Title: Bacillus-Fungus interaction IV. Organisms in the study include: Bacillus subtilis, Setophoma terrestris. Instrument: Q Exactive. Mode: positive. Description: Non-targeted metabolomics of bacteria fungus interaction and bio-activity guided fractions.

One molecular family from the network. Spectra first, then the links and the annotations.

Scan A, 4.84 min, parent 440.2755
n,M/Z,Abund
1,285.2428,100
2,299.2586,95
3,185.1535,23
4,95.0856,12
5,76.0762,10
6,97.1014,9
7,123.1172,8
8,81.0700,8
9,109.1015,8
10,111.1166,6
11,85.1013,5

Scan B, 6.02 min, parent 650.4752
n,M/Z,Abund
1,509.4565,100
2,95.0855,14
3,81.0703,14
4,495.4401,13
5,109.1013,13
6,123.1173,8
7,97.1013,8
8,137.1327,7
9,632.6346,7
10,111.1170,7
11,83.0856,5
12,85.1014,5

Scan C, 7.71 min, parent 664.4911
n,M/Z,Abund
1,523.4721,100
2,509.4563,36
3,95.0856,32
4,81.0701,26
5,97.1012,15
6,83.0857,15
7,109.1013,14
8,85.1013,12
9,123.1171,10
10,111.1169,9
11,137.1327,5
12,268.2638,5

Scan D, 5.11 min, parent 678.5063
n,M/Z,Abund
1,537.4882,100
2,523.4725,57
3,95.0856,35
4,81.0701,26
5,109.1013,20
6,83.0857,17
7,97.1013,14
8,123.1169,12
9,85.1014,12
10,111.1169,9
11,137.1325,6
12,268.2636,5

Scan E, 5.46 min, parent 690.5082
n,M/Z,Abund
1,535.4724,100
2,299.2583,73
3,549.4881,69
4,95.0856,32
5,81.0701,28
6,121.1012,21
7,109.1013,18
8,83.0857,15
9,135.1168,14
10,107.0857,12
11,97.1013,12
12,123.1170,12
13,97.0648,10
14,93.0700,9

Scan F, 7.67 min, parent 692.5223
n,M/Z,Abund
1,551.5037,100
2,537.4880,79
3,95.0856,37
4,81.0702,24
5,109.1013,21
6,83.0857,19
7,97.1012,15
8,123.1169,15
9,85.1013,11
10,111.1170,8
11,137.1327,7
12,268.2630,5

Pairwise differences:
D to F: +14.0161, +CH2
C to D: +14.0151, +CH2
D to E: +12.0019, +C
A to F: +252.2468, +C17H32O
B to C: +14.0159, +CH2

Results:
D: Lipid: PE 31:0 (C36H72NO8P, [M+H]+).
F: PE 32:0, C37H74NO8P, [M+H]+; phosphatidylethanolamine by its class-specific fragments.
C: Level 3: PE 30:0 | C35H70NO8P | [M+H]+.
E: [M+H]+ of PE 32:1, C37H72NO8P (rule-based lipid annotation).
A: LPE 15:0, C20H42NO7P, [M+H]+; lysophosphatidylethanolamine by its class-specific fragments.
B: Level 3: PE 29:0 | C34H68NO8P | [M+H]+.
